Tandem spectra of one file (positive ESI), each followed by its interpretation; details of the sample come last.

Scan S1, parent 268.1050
strong (>30%): 119.036 [C7H5NO+•] 136.060 [C4H10NO4+ (C6H4N4 lost)]
medium (5-30%): 83.106 93.985 94.036 95.857 105.065 109.052 112.989 120.072 135.112 135.918 137.064 146.046 149.099 157.080 158.061 161.054 164.051 165.064 179.154 180.078 182.120 183.982 184.987 192.006 206.004 249.147
ID: Likely formula C10H13N5O4 ([M+H]+, ion C10H14N5O4+). Class: Purine nucleosides. Confidence 0.91. Observed at 0.6 min.
Chance of each structure for C10H13N5O4 [M+H]+: Adenosine, Nc1ncnc2c1ncn2C1OC(CO)C(O)C1O (0.11) | 2-(hydroxymethyl)-5-(2-imino-1H-purin-9-yl)oxolane-3,4-diol, N=c1nc2c(c[nH]1)ncn2C1OC(CO)C(O)C1O (0.08) | none of these (0.81)

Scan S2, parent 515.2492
strong (>30%): 109.100 127.039 [C6H7O3+] 133.100 [C10H13+] 137.096 [C9H13O+] 191.143 [C13H19O+]
medium (5-30%): 103.037 107.085 [C8H11+] 119.088 121.100 [C9H13+] 122.076 134.104 135.079 135.116 [C10H15+] 149.133 [C11H17+] 151.111 [C10H15O+] 151.145 163.145 173.130 175.147 [C13H19+] 193.160 205.127 209.153 [C13H21O2+] 211.169 [C13H23O2+] 245.120 249.141 305.130 513.306 515.251 [C25H39O11+ precursor]
ID: Composition C25H39O11+; not identified further. Confidence 0.97. Observed at 3.6 min.

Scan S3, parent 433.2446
strong (>30%): 171.102 [C9H15O3+] 227.128 [C12H19O4+] 245.138 [C12H21O5+ (C9H16O4 lost)]
medium (5-30%): 97.101 [C7H13+] 107.086 [C8H11+] 125.096 [C8H13O+] 153.091 [C9H13O2+] 189.112 [C9H17O4+] 228.132 246.144 397.221 [C21H33O7+ (2 H2O lost)] 415.232 [C21H35O8+ (H2O lost)]
weak (<5%): 77.011 93.069 105.070 107.047 123.075 154.095 163.085 172.105 195.097 196.108 246.175 247.146 345.206 416.238 417.266 431.203
ID: Ion formula probably C21H37O9+. Observed at 4.3 min.

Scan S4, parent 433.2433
strong (>30%): 171.101 [C9H15O3+] 227.128 [C12H19O4+] 245.139 [C12H21O5+ (C9H16O4 lost)]
medium (5-30%): 97.101 [C7H13+] 107.085 [C8H11+] 125.096 [C8H13O+] 153.091 [C9H13O2+] 172.105 189.112 [C9H17O4+] 228.129 246.140 397.221 [C21H33O7+ (2 H2O lost)] 398.221 415.231 [C21H35O8+ (H2O lost)]
weak (<5%): 93.067 98.106 101.098 105.068 109.100 111.081 117.068 121.099 126.099 135.082 154.093 191.106 416.229 431.257
ID: Ion formula probably C21H37O9+. Observed at 4.4 min.

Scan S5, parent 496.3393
strong (>30%): 124.998 184.073 [C5H15NO4P+]
medium (5-30%): 104.106 [C5H14NO+] 125.019 163.153 166.063 [C5H13NO3P+] 313.274 [C19H37O3+ (C5H14NO4P lost)] 336.213 478.327 [C24H49NO6P+ (H2O lost)] 493.323 496.340 [C24H51NO7P+ precursor]
weak (<5%): 104.135 109.114 119.089 133.100 134.060 [C8H8NO+] 149.096 172.115 178.064 213.159 245.212 282.287 325.198 335.216 391.244 479.336 493.288 494.312
ID: [M+H]+ of LPC 16:0, C24H50NO7P (rule-based lipid annotation). The spectrum gives chain length, not branching or attachment site. Observed at 5.6 min.

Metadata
Source given for the study: Homo sapiens
Acquired on: maXis
Study design: Swab samples were collected from a laptop surface and analysed by LC-MS/MS to profile surface chemistry.
Preparation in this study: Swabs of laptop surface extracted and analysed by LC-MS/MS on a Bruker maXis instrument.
Run details: setting: laptop surface; material: laptop surface swab
Study: laptop v3
